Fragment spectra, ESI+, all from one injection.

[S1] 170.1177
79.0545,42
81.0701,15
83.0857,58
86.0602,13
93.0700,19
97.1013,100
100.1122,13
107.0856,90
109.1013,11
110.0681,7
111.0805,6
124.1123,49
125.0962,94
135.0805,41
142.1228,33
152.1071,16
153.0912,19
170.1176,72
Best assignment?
Composition C9H16NO2+; not identified further. Eluted at 4.2 min.
Assigned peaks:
- m/z 79.0545 C6H7+
- m/z 81.0701 C6H9+
- m/z 83.0857 C6H11+
- m/z 86.0602 C4H8NO+
- m/z 93.0700 C7H9+
- m/z 97.1013 C7H13+
- m/z 100.1122 C6H14N+
- m/z 107.0856 C8H11+
- m/z 109.1013 C8H13+
- m/z 111.0805 C7H11O+
- m/z 124.1123 C8H14N+
- m/z 125.0962 C8H13O+
- m/z 135.0805 C9H11O+
- m/z 142.1228 C8H16NO+
- m/z 152.1071 C9H14NO+
- m/z 153.0912 C9H13O2+
- m/z 170.1176 C9H16NO2+ (precursor)

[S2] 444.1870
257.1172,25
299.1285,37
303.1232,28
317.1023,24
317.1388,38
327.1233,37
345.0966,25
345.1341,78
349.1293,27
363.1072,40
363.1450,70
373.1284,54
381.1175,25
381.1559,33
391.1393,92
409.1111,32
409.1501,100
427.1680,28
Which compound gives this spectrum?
Likely formula C20H26O10 ([M+NH4]+, ion C20H30NO10+). Eluted at 4.2 min.
Assigned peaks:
- m/z 299.1285 C18H19O4+
- m/z 303.1232 C17H19O5+
- m/z 317.1023 C17H17O6+
- m/z 317.1388 C18H21O5+
- m/z 327.1233 C19H19O5+
- m/z 345.0966 C18H17O7+
- m/z 345.1341 C19H21O6+
- m/z 349.1293 C18H21O7+
- m/z 363.1072 C18H19O8+
- m/z 363.1450 C19H23O7+
- m/z 373.1284 C20H21O7+
- m/z 381.1175 C18H21O9+
- m/z 381.1559 C19H25O8+
- m/z 391.1393 C20H23O8+
- m/z 409.1501 C20H25O9+

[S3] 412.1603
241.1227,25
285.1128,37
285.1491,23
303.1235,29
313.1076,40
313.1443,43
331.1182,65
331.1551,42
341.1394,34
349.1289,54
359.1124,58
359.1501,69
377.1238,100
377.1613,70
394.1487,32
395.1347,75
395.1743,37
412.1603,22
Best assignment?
Likely formula C19H22O9 ([M+NH4]+, ion C19H26NO9+). Eluted at 4.2 min.
Assigned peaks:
- m/z 241.1227 C16H17O2+
- m/z 285.1128 C17H17O4+
- m/z 285.1491 C18H21O3+
- m/z 303.1235 C17H19O5+
- m/z 313.1076 C18H17O5+
- m/z 331.1182 C18H19O6+
- m/z 349.1289 C18H21O7+
- m/z 359.1124 C19H19O7+
- m/z 377.1238 C19H21O8+
- m/z 395.1347 C19H23O9+
- m/z 412.1603 C19H26NO9+ (precursor)

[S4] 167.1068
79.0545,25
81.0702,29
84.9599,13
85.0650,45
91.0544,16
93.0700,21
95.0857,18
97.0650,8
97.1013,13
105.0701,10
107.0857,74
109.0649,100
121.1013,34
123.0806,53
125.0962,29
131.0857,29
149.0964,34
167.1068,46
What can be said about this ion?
Likely formula C10H14O2 ([M+H]+, ion C10H15O2+). Eluted at 4.2 min.
Assigned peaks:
- m/z 79.0545 C6H7+
- m/z 81.0702 C6H9+
- m/z 85.0650 C5H9O+
- m/z 91.0544 C7H7+
- m/z 93.0700 C7H9+
- m/z 95.0857 C7H11+
- m/z 97.0650 C6H9O+
- m/z 97.1013 C7H13+
- m/z 105.0701 C8H9+
- m/z 107.0857 C8H11+
- m/z 109.0649 C7H9O+
- m/z 121.1013 C9H13+
- m/z 123.0806 C8H11O+
- m/z 125.0962 C8H13O+
- m/z 131.0857 C10H11+
- m/z 149.0964 C10H13O+
- m/z 167.1068 C10H15O2+ (precursor)

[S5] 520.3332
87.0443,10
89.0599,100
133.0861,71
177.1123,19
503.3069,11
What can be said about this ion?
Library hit: undecaethylene glycol; C22H46O12; [M+NH4]+; O(CCOCCOCCOCCOCCO)CCOCCOCCOCCOCCOCCO. Compound class: Organooxygen compounds. Eluted at 4.2 min.
Assigned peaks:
- m/z 87.0443 C4H7O2+
- m/z 89.0599 C4H9O2+
- m/z 133.0861 C6H13O3+
- m/z 177.1123 C8H17O4+
- m/z 503.3069 C22H47O12+

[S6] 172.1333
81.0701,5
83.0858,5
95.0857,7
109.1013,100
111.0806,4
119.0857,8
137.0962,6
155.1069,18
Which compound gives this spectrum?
Likely formula C9H14O2 ([M+NH4]+, ion C9H18NO2+). Eluted at 4.3 min.
Assigned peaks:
- m/z 81.0701 C6H9+
- m/z 83.0858 C6H11+
- m/z 95.0857 C7H11+
- m/z 109.1013 C8H13+
- m/z 111.0806 C7H11O+
- m/z 119.0857 C9H11+
- m/z 137.0962 C9H13O+
- m/z 155.1069 C9H15O2+

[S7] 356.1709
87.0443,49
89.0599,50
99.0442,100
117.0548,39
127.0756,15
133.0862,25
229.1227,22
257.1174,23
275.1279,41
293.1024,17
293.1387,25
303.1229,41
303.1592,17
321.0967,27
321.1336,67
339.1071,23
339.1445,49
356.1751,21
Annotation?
Composition C17H26NO7+; not identified further. Eluted at 4.3 min.
Assigned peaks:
- m/z 87.0443 C4H7O2+
- m/z 89.0599 C4H9O2+
- m/z 99.0442 C5H7O2+
- m/z 117.0548 C5H9O3+
- m/z 127.0756 C7H11O2+
- m/z 133.0862 C6H13O3+
- m/z 229.1227 C15H17O2+
- m/z 257.1174 C16H17O3+
- m/z 275.1279 C16H19O4+
- m/z 293.1024 C15H17O6+
- m/z 293.1387 C16H21O5+
- m/z 303.1229 C17H19O5+
- m/z 321.1336 C17H21O6+
- m/z 339.1445 C17H23O7+
- m/z 356.1751 C17H26NO7+ (precursor)

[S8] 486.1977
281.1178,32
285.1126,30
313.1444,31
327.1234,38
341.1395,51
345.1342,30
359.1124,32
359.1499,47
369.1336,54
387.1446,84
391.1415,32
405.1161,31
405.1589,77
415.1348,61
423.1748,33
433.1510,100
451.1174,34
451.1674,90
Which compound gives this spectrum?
Composition C22H32NO11+; not identified further. Eluted at 4.3 min.
Assigned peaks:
- m/z 313.1444 C19H21O4+
- m/z 327.1234 C19H19O5+
- m/z 341.1395 C20H21O5+
- m/z 345.1342 C19H21O6+
- m/z 359.1124 C19H19O7+
- m/z 359.1499 C20H23O6+
- m/z 369.1336 C21H21O6+
- m/z 387.1446 C21H23O7+
- m/z 423.1748 C17H29NO11+•
- m/z 433.1510 C22H25O9+

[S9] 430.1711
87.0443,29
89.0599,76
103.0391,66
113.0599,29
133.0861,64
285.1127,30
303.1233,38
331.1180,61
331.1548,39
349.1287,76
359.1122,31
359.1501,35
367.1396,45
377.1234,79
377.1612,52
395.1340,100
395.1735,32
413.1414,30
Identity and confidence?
Likely formula C19H24O10 ([M+NH4]+, ion C19H28NO10+). Eluted at 4.3 min.
Assigned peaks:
- m/z 87.0443 C4H7O2+
- m/z 89.0599 C4H9O2+
- m/z 103.0391 C4H7O3+
- m/z 113.0599 C6H9O2+
- m/z 133.0861 C6H13O3+
- m/z 285.1127 C17H17O4+
- m/z 303.1233 C17H19O5+
- m/z 331.1180 C18H19O6+
- m/z 349.1287 C18H21O7+
- m/z 359.1122 C19H19O7+
- m/z 367.1396 C18H23O8+
- m/z 377.1234 C19H21O8+
- m/z 395.1340 C19H23O9+

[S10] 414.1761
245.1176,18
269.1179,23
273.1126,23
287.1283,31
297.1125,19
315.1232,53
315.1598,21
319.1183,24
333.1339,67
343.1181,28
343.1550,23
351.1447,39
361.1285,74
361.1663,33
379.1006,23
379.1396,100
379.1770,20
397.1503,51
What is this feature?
Likely formula C19H24O9 ([M+NH4]+, ion C19H28NO9+). Eluted at 4.4 min.
Assigned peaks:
- m/z 245.1176 C15H17O3+
- m/z 269.1179 C17H17O3+
- m/z 273.1126 C16H17O4+
- m/z 287.1283 C17H19O4+
- m/z 297.1125 C18H17O4+
- m/z 315.1232 C18H19O5+
- m/z 319.1183 C17H19O6+
- m/z 333.1339 C18H21O6+
- m/z 343.1181 C19H19O6+
- m/z 351.1447 C18H23O7+
- m/z 361.1285 C19H21O7+
- m/z 379.1396 C19H23O8+
- m/z 397.1503 C19H25O9+

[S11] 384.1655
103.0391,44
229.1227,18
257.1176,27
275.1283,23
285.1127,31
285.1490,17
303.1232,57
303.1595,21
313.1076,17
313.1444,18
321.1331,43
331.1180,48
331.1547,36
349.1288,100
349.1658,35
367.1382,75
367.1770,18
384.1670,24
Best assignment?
Composition C18H26NO8+; not identified further. Eluted at 4.4 min.
Assigned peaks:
- m/z 103.0391 C4H7O3+
- m/z 229.1227 C15H17O2+
- m/z 257.1176 C16H17O3+
- m/z 275.1283 C16H19O4+
- m/z 285.1127 C17H17O4+
- m/z 303.1232 C17H19O5+
- m/z 313.1076 C18H17O5+
- m/z 321.1331 C17H21O6+
- m/z 331.1180 C18H19O6+
- m/z 349.1288 C18H21O7+
- m/z 367.1382 C18H23O8+
- m/z 384.1670 C18H26NO8+ (precursor)

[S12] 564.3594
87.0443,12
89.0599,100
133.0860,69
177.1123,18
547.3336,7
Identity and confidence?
Putatively dodecaethylene glycol (C24H50O13, [M+NH4]+): OCCOCCOCCOCCOCCOCCOCCOCCOCCOCCOCCOCCO. Compound class: Organic oxygen compounds / Organooxygen compounds. Eluted at 4.4 min.
Assigned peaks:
- m/z 87.0443 C4H7O2+
- m/z 89.0599 C4H9O2+
- m/z 133.0860 C6H13O3+
- m/z 177.1123 C8H17O4+
- m/z 547.3336 C24H51O13+

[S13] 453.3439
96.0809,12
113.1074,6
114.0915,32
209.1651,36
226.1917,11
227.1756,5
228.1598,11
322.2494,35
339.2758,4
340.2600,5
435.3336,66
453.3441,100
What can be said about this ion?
Composition C24H45N4O4+; not identified further. Likely class: Lactams. Eluted at 4.5 min.
Assigned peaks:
- m/z 96.0809 C6H10N+
- m/z 113.1074 C6H13N2+
- m/z 114.0915 C6H12NO+
- m/z 209.1651 C12H21N2O+
- m/z 226.1917 C12H24N3O+
- m/z 227.1756 C12H23N2O2+
- m/z 228.1598 C12H22NO3+
- m/z 322.2494 C18H32N3O2+
- m/z 339.2758 C18H35N4O2+
- m/z 340.2600 C18H34N3O3+
- m/z 435.3336 C24H43N4O3+
- m/z 453.3441 C24H45N4O4+ (precursor)

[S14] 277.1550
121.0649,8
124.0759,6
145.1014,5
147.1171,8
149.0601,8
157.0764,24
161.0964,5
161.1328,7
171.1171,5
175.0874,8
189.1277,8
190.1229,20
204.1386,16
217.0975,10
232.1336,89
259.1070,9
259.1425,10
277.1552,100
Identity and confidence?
Likely formula C15H20N2O3 ([M+H]+, ion C15H21N2O3+). Eluted at 4.5 min.
Assigned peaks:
- m/z 121.0649 C8H9O+
- m/z 124.0759 C7H10NO+
- m/z 145.1014 C11H13+
- m/z 147.1171 C11H15+
- m/z 149.0601 C9H9O2+
- m/z 157.0764 C10H9N2+
- m/z 161.0964 C11H13O+
- m/z 161.1328 C12H17+
- m/z 171.1171 C13H15+
- m/z 175.0874 C10H11N2O+
- m/z 189.1277 C13H17O+
- m/z 190.1229 C12H16NO+
- m/z 204.1386 C13H18NO+
- m/z 217.0975 C12H13N2O2+
- m/z 232.1336 C14H18NO2+
- m/z 277.1552 C15H21N2O3+ (precursor)

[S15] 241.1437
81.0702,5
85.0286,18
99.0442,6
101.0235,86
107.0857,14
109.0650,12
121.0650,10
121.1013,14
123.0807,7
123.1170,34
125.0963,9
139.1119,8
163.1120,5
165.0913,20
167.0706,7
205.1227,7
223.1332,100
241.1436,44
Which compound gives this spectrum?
Likely formula C13H20O4 ([M+H]+, ion C13H21O4+). Eluted at 4.5 min.
Assigned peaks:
- m/z 81.0702 C6H9+
- m/z 85.0286 C4H5O2+
- m/z 99.0442 C5H7O2+
- m/z 101.0235 C4H5O3+
- m/z 107.0857 C8H11+
- m/z 109.0650 C7H9O+
- m/z 121.0650 C8H9O+
- m/z 121.1013 C9H13+
- m/z 123.0807 C8H11O+
- m/z 123.1170 C9H15+
- m/z 125.0963 C8H13O+
- m/z 139.1119 C9H15O+
- m/z 163.1120 C11H15O+
- m/z 165.0913 C10H13O2+
- m/z 167.0706 C9H11O3+
- m/z 205.1227 C13H17O2+
- m/z 223.1332 C13H19O3+
- m/z 241.1436 C13H21O4+ (precursor)

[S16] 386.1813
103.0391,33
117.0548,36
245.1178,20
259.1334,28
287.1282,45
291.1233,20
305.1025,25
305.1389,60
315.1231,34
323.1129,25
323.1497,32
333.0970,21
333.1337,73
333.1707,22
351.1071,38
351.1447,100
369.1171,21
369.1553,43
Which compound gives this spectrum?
Likely formula C18H24O8 ([M+NH4]+, ion C18H28NO8+). Eluted at 4.5 min.
Assigned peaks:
- m/z 103.0391 C4H7O3+
- m/z 117.0548 C5H9O3+
- m/z 245.1178 C15H17O3+
- m/z 259.1334 C16H19O3+
- m/z 287.1282 C17H19O4+
- m/z 291.1233 C16H19O5+
- m/z 305.1025 C16H17O6+
- m/z 305.1389 C17H21O5+
- m/z 315.1231 C18H19O5+
- m/z 323.1129 C16H19O7+
- m/z 323.1497 C17H23O6+
- m/z 333.1337 C18H21O6+
- m/z 351.1447 C18H23O7+
- m/z 369.1553 C18H25O8+

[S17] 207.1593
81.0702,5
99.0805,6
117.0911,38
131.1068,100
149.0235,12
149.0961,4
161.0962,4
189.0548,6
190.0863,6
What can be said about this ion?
Likely formula C10H22O4 ([M+H]+, ion C10H23O4+). Likely class: Organooxygen compounds. Eluted at 4.6 min.
Assigned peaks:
- m/z 81.0702 C6H9+
- m/z 99.0805 C6H11O+
- m/z 117.0911 C6H13O2+
- m/z 131.1068 C7H15O2+

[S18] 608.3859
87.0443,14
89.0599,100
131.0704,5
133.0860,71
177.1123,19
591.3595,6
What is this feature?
C26H54O14, [M+NH4]+: HO-PEG13-OH or an isomer (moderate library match). C(CO)OCCOCCOCCOCCOCCOCCOCCOCCOCCOCCOCCOCCO. Eluted at 4.6 min.
Assigned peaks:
- m/z 87.0443 C4H7O2+
- m/z 89.0599 C4H9O2+
- m/z 133.0860 C6H13O3+
- m/z 177.1123 C8H17O4+

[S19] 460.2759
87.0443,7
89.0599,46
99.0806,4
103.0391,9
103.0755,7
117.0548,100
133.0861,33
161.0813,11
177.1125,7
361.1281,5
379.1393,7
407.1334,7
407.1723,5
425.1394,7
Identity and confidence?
Likely formula C19H38O11 ([M+NH4]+, ion C19H42NO11+). Likely class: Carboxylic acids and derivatives. Eluted at 4.6 min.
Assigned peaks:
- m/z 87.0443 C4H7O2+
- m/z 89.0599 C4H9O2+
- m/z 99.0806 C6H11O+
- m/z 103.0391 C4H7O3+
- m/z 103.0755 C5H11O2+
- m/z 117.0548 C5H9O3+
- m/z 133.0861 C6H13O3+
- m/z 161.0813 C7H13O4+
- m/z 177.1125 C8H17O4+
Structure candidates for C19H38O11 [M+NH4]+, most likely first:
- COC(=O)COCCOCCOCCOCCOCCOCCOCCOCCO, p=0.23
- O=C(O)CCOCCOCCOCCOCCOCCOCCOCCOCCO, p=0.07
- not listed, p=0.70

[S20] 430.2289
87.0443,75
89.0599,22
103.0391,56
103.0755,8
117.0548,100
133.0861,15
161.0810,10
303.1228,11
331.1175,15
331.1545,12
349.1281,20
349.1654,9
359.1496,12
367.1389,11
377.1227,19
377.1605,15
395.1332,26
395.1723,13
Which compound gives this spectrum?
Likely formula C17H32O11 ([M+NH4]+, ion C17H36NO11+). Eluted at 4.6 min.
Assigned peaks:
- m/z 87.0443 C4H7O2+
- m/z 89.0599 C4H9O2+
- m/z 103.0391 C4H7O3+
- m/z 103.0755 C5H11O2+
- m/z 117.0548 C5H9O3+
- m/z 133.0861 C6H13O3+
- m/z 161.0810 C7H13O4+
Structure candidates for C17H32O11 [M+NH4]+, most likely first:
- COC(=O)COCCOCCOCCOCCOCCOCCOCC(=O)O, p=0.44
- not listed, p=0.56

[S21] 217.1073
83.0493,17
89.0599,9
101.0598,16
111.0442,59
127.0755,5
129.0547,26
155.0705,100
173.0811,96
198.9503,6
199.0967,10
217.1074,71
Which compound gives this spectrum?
Composition C10H17O5+; not identified further. Eluted at 4.6 min.
Assigned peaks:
- m/z 83.0493 C5H7O+
- m/z 89.0599 C4H9O2+
- m/z 101.0598 C5H9O2+
- m/z 111.0442 C6H7O2+
- m/z 127.0755 C7H11O2+
- m/z 129.0547 C6H9O3+
- m/z 155.0705 C8H11O3+
- m/z 173.0811 C8H13O4+
- m/z 199.0967 C10H15O4+
- m/z 217.1074 C10H17O5+ (precursor)

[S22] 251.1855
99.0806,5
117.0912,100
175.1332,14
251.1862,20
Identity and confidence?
Likely formula C12H26O5 ([M+H]+, ion C12H27O5+). Likely class: Organooxygen compounds. Eluted at 4.7 min.
Assigned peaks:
- m/z 99.0806 C6H11O+
- m/z 117.0912 C6H13O2+
- m/z 175.1332 C9H19O3+
- m/z 251.1862 C12H27O5+ (precursor)
Structure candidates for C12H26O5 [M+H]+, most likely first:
- CC(O)COCC(C)OC(C)COCC(C)O, p=0.29
- Tetrapropylene glycol, CC(O)COC(C)COC(C)COC(C)CO, p=0.18
- CC(O)COC(C)COCC(C)OCC(C)O, p=0.17
- 1-[2-[2-(2-hydroxypropoxy)propoxy]propoxy]propan-2-ol, CC(O)COCC(C)OCC(C)OCC(C)O, p=0.09
- 3-[3-[3-(3-hydroxypropoxy)propoxy]propoxy]propan-1-ol, OCCCOCCCOCCCOCCCO, p=0.09
- not listed, p=0.18

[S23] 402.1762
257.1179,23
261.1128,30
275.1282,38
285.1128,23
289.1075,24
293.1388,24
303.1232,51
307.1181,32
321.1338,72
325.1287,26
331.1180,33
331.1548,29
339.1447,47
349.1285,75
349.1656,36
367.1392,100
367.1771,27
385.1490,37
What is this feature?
Likely formula C18H24O9 ([M+NH4]+, ion C18H28NO9+). Eluted at 4.7 min.
Assigned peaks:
- m/z 257.1179 C16H17O3+
- m/z 261.1128 C15H17O4+
- m/z 275.1282 C16H19O4+
- m/z 285.1128 C17H17O4+
- m/z 289.1075 C16H17O5+
- m/z 293.1388 C16H21O5+
- m/z 303.1232 C17H19O5+
- m/z 307.1181 C16H19O6+
- m/z 321.1338 C17H21O6+
- m/z 325.1287 C16H21O7+
- m/z 331.1180 C18H19O6+
- m/z 339.1447 C17H23O7+
- m/z 349.1285 C18H21O7+
- m/z 367.1392 C18H23O8+
- m/z 385.1490 C18H25O9+

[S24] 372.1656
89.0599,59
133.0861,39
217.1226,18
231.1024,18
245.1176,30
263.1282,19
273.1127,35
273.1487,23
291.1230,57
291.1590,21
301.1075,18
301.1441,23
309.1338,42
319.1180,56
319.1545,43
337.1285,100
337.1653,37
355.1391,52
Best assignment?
Likely formula C17H22O8 ([M+NH4]+, ion C17H26NO8+). Eluted at 4.7 min.
Assigned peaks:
- m/z 89.0599 C4H9O2+
- m/z 133.0861 C6H13O3+
- m/z 217.1226 C14H17O2+
- m/z 231.1024 C14H15O3+
- m/z 245.1176 C15H17O3+
- m/z 263.1282 C15H19O4+
- m/z 273.1127 C16H17O4+
- m/z 291.1230 C16H19O5+
- m/z 301.1075 C17H17O5+
- m/z 309.1338 C16H21O6+
- m/z 319.1180 C17H19O6+
- m/z 337.1285 C17H21O7+
- m/z 355.1391 C17H23O8+

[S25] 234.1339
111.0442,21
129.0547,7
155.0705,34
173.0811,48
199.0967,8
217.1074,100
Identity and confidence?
Composition C10H20NO5+; not identified further. Eluted at 4.7 min.
Assigned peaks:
- m/z 111.0442 C6H7O2+
- m/z 129.0547 C6H9O3+
- m/z 155.0705 C8H11O3+
- m/z 173.0811 C8H13O4+
- m/z 199.0967 C10H15O4+
- m/z 217.1074 C10H17O5+

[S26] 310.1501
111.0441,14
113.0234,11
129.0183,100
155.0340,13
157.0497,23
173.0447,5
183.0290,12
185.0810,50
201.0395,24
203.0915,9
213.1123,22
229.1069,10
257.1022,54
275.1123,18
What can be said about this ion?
Likely formula C12H20O8 ([M+NH4]+, ion C12H24NO8+). Likely class: Carboxylic acids and derivatives. Eluted at 4.8 min.
Assigned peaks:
- m/z 111.0441 C6H7O2+
- m/z 113.0234 C5H5O3+
- m/z 129.0183 C5H5O4+
- m/z 155.0340 C7H7O4+
- m/z 157.0497 C7H9O4+
- m/z 185.0810 C9H13O4+
- m/z 203.0915 C9H15O5+
- m/z 213.1123 C11H17O4+
- m/z 229.1069 C11H17O5+
- m/z 257.1022 C12H17O6+
- m/z 275.1123 C12H19O7+

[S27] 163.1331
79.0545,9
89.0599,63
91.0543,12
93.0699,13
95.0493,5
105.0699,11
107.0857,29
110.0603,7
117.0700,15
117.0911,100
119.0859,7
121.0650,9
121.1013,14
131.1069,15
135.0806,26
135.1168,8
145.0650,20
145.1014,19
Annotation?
Likely formula C8H18O3 ([M+H]+, ion C8H19O3+). Eluted at 4.8 min.
Assigned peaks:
- m/z 79.0545 C6H7+
- m/z 89.0599 C4H9O2+
- m/z 93.0699 C7H9+
- m/z 117.0911 C6H13O2+
- m/z 131.1069 C7H15O2+
Structure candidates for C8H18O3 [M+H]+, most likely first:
- Diethylene glycol diethyl ether, CCOCCOCCOCC, p=0.31
- 2,2-diethoxy-1-methoxypropane, CCOC(C)(COC)OCC, p=0.12
- 1,1,2-triethoxyethane, CCOCC(OCC)OCC, p=0.05
- 1,1-diethoxy-3-methoxypropane, CCOC(CCOC)OCC, p=0.03
- 1,1-diethoxy-2-methoxypropane, CCOC(OCC)C(C)OC, p=0.03
- not listed, p=0.46

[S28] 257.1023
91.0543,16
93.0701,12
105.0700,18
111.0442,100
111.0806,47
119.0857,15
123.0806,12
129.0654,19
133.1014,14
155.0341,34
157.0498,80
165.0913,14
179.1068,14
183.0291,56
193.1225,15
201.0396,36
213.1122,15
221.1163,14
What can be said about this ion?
Composition C12H17O6+; not identified further. Eluted at 4.8 min.
Assigned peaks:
- m/z 91.0543 C7H7+
- m/z 93.0701 C7H9+
- m/z 105.0700 C8H9+
- m/z 111.0442 C6H7O2+
- m/z 111.0806 C7H11O+
- m/z 119.0857 C9H11+
- m/z 123.0806 C8H11O+
- m/z 133.1014 C10H13+
- m/z 155.0341 C7H7O4+
- m/z 157.0498 C7H9O4+
- m/z 165.0913 C10H13O2+
- m/z 179.1068 C11H15O2+
- m/z 183.0291 C8H7O5+
- m/z 201.0396 C8H9O6+
- m/z 213.1122 C11H17O4+

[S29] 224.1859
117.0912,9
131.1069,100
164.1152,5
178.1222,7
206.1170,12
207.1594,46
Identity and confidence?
Likely formula C10H22O4 ([M+NH4]+, ion C10H26NO4+). Likely class: Organooxygen compounds. Eluted at 4.8 min.
Assigned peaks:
- m/z 117.0912 C6H13O2+
- m/z 131.1069 C7H15O2+
- m/z 207.1594 C10H23O4+
Structure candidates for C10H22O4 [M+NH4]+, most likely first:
- COCC(C)OCC(C)OCC(C)O, p=0.20
- 1-[1-(2-methoxypropoxy)propan-2-yloxy]propan-2-ol, COC(C)COCC(C)OCC(C)O, p=0.05
- 3-[3-(3-methoxypropoxy)propoxy]propan-1-ol, COCCCOCCCOCCCO, p=0.04
- 1-[2-(2-methoxypropoxy)propoxy]propan-2-ol, COC(C)COC(C)COCC(C)O, p=0.04
- not listed, p=0.67

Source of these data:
Source given for the study: environmental samples
Instrument: Q Exactive
Study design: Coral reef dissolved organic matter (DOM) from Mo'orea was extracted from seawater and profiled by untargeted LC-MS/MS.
Material: seawater DOM (PPL extract)
Setting: coral reef, Mo'orea
Method: Q Exactive LC-MS/MS, PPL extract
Study: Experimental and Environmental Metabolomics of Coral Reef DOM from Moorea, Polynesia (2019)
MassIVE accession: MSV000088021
